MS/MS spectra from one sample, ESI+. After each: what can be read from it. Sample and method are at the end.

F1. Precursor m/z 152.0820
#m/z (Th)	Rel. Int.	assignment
83.062	13	C4H7N2+ loss of C3H3NO
94.067	11	C6H8N+ loss of CH2N2O
96.083	19	C6H10N+ loss of CN2O
106.065	8
107.073	16
109.076	31	C6H9N2+ loss of HNCO
110.072	100	C5H8N3+ loss of C2H2O
111.088	14
122.084	19
123.091	9
124.086	25	C6H10N3+ loss of CO
125.107	11
135.093	21
136.097	14
150.095	11
-> C7H10N3O+; most likely C7H9N3O as [M+H]+. No structure assigned. (p = 0.90). Retention 727 s.
Possible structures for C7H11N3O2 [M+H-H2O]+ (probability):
- 0.17 1-Methyl-L-histidine, Cn1cnc(CC(N)C(=O)O)c1
- 0.83 other

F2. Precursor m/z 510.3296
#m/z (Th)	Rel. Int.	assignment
70.068	8
116.071	8	C5H10NO2+
169.133	55	C9H17N2O+
170.135	7
171.150	12	C9H19N2O+
197.128	100	C10H17N2O2+
198.131	11
199.143	9
212.129	2
213.125	10	C10H17N2O3+
215.140	4	C10H19N2O3+
230.138	2
266.117	3
267.056	3
296.198	55	C15H26N3O3+
297.202	14
367.269	11	C19H35N4O3+
368.276	3
391.087	4
395.269	11	C20H35N4O4+
396.257	3
451.219	3
-> C25H44N5O6+; most likely C25H43N5O6 as [M+H]+. No structure assigned. (p = 0.99). Retention 189 s.
Possible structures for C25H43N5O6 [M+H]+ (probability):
- 0.16 CC(C)C(NC(=O)C1CCCN1)C(=O)NC(C(=O)NC(C(=O)N1CCCC1C(=O)O)C(C)C)C(C)C (in silico)
- 0.08 CC(C)C(N)C(=O)NC(C(=O)N1CCCC1C(=O)NC(C(=O)N1CCCC1C(=O)O)C(C)C)C(C)C
- 0.07 CC(C)C(N)C(=O)NC(C(=O)NC(C(=O)N1CCCC1C(=O)N1CCCC1C(=O)O)C(C)C)C(C)C
- 0.69 other

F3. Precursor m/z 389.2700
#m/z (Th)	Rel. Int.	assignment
107.086	16	C8H11+
119.087	19	C9H11+
131.086	20	C10H11+
133.101	19	C10H13+
143.085	22	C11H11+
145.101	29	C11H13+
147.118	16	C11H15+
155.088	17	C12H11+
157.103	39	C12H13+
159.118	34	C12H15+
171.117	24	C13H15+
183.117	18	C14H15+
185.133	20	C14H17+
197.133	31	C15H17+
211.148	38	C16H19+
225.166	26	C17H21+
229.159	24	C16H21O+
299.202	19
335.239	35	C24H31O+ loss of 3 H2O
353.249	100	C24H33O2+ loss of 2 H2O
354.251	24
371.259	60	C24H35O3+ loss of H2O
-> [M+H-2H2O]+, C24H40O6, CC(CCC(=O)O)C1CCC2C3C(O)C(O)C4CC(O)CCC4(C)C3CC(O)C12C, 3alpha,6beta,7beta,12alpha-Tetrahydroxy-5beta-cholan-24-oic Acid [level 2] Alternative with the same formula: 1beta-Hydroxycholic acid (CC(CCC(=O)O)C1CCC2C3C(O)CC4CC(O)CC(O)C4(C)C3CC(O)C12C). Retention 253 s.

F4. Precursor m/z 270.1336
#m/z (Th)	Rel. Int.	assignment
91.055	6	C7H7+
93.071	5	C7H9+
103.055	10	C8H7+
105.044	3
110.071	3
121.065	100	C8H9O+
122.068	6
132.065	6	C5H10NO3+
195.112	4
252.122	15	C13H18NO4+ loss of H2O
253.125	4
-> C13H20NO5+; most likely C13H19NO5 as [M+H]+. No structure assigned. (p = 0.93). Retention 26 s.

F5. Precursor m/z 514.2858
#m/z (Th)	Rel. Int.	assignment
133.102	8	C10H13+
145.101	6	C11H13+
149.059	6	C9H9O2+
159.118	9	C12H15+
199.151	10
201.169	7	C12H25S+
213.166	8
227.144	6	C16H19O+
227.182	6
241.194	8	C18H25+
245.158	9	C13H25O2S+
319.244	12
337.254	26
338.254	9	C20H36NOS+
355.265	100
356.269	34
357.278	6	C24H37O2+
373.274	15
380.295	12
460.255	21	C26H38NO4S+ loss of 3 H2O
461.260	11	C23H41O7S+ loss of C3H3N
462.267	11
-> C26H44NO7S+; most likely C26H43NO7S as [M+H]+. No structure assigned. (p = 0.72). Retention 265 s.
Possible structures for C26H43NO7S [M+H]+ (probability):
- 0.09 7-oxo-taurodeoxycholate, CC(CCC(=O)NCCS(=O)(=O)O)C1CCC2C3C(=O)CC4CC(O)CCC4(C)C3CC(O)C12C
- 0.03 CC(CCC(=O)NCCS(=O)(=O)O)C1CCC23C4C(CC(O)C12C)C1(C)CCC(O)CC1CC43O
- 0.88 other

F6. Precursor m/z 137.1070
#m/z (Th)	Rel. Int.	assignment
78.036	15
80.052	13
92.049	11	C6H6N+ loss of C2H7N
95.061	31	C5H7N2+ loss of C3H6
96.068	13
96.080	12	C6H10N+ loss of C2H3N
97.077	29	C5H9N2+ loss of C3H4
108.082	11	C7H10N+ loss of CH3N
109.076	21	C6H9N2+ loss of C2H4
120.081	12	C8H10N+ loss of NH3
121.078	21	C7H9N2+ loss of CH4
122.084	25
123.082	18
135.091	12
137.107	100	C8H13N2+ (precursor)
-> Ion formula C8H13N2+; adduct and structure open. (p = 0.92). Retention 730 s.

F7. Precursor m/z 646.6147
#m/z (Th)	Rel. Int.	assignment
250.254	5	C17H32N+
252.268	9	C17H34N+
253.272	3
262.252	41	C18H32N+
263.257	9
264.268	100	C18H34N+
265.270	22
266.282	3
280.263	8	C18H34NO+
282.277	15	C18H36NO+
283.282	3
284.293	3
337.104	35
610.591	4
628.604	16	C42H78NO2+ loss of H2O
629.607	7
632.631	3
-> [M+H]+ of Cer 42:3;O2, C42H79NO3 (rule-based lipid annotation). Only the total of carbons and double bonds is known. Retention 602 s.

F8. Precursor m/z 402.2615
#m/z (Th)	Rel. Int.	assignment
86.097	18	C5H12N+
98.094	7
105.034	6	C7H5O+
115.959	4
121.066	4	C8H9O+
130.085	4
133.972	5	C2NO6+
144.102	100	C7H14NO2+
145.105	10
149.058	11
150.064	3
159.087	4
179.005	3
215.020	3
257.189	9
267.168	3
285.062	3
-> C19H36N3O6+; most likely C19H35N3O6 as [M+H]+. No structure assigned. (p = 0.91). Retention 195 s.

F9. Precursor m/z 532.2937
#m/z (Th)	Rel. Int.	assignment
126.023	53	C2H8NO3S+
149.060	12
157.102	13	C12H13+
208.066	20	C7H14NO4S+
211.147	12	C16H19+
227.145	31
229.158	14	C16H21O+
235.152	14
243.175	17	C17H23O+
253.162	31
317.226	24	C24H29+
335.239	100
336.240	26
353.249	38
354.253	14
355.096	25
355.226	80
356.228	23
460.253	70	C26H38NO4S+ loss of H8O4
461.260	26	C23H41O7S+ loss of C3H5NO
478.264	51	C26H40NO5S+ loss of 3 H2O
479.266	24
-> Level 3: related to the [M+H]+ ion of a known compound, CC(CCC(=O)NCCS(=O)(=O)O)C1CCC2C3C(O)CC4CC(=O)CCC4(C)C3CC(O)C12C, with +H2O (+18.0106 Da). That gives C26H46NO8S+. The link is tentative. Retention 242 s.

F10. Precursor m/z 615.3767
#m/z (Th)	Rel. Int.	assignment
129.091	8	C7H13O2+
141.019	4
145.102	4	C11H13+
159.116	4	C12H15+
161.133	5	C12H17+
187.147	4	C14H19+
227.179	7	C17H23+
241.195	5	C18H25+
253.195	10	C19H25+
255.213	6	C19H27+
257.191	5	C18H25O+
281.224	5	C21H29+
299.139	5
323.274	5	C24H35+
349.291	13
350.293	6
367.301	19
385.312	100	C26H41O2+
386.314	31
387.313	7	C22H43O5+
403.322	25	C26H43O3+
404.330	9
-> C32H55O11+; most likely C32H54O11 as [M+H]+. No structure assigned. Likely class: Steroids and steroid derivatives. (p = 0.93). Retention 284 s.

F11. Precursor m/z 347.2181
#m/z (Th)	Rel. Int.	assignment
102.053	2
105.033	5	C7H5O+
114.056	5	C5H8NO2+
128.069	2
128.107	33	C7H14NO+
129.110	3
144.100	2
170.118	52	C9H16NO2+
171.121	4
186.149	69	C10H20NO2+
187.153	10
188.128	100	C9H18NO3+
189.131	9
287.197	3
345.241	4
347.214	2
-> C16H31N2O6+; most likely C16H30N2O6 as [M+H]+. No structure assigned. Likely class: Carboxylic acids and derivatives. (p = 0.93). Retention 159 s.

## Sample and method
Organism or sample type: Homo sapiens
Instrument: maXis
Preparation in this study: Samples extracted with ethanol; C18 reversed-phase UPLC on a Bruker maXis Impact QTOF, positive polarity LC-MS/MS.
Method: C18 RP-UPLC maXis Impact positive mode
Clinical group: healthy late preterm infant
Material: feces
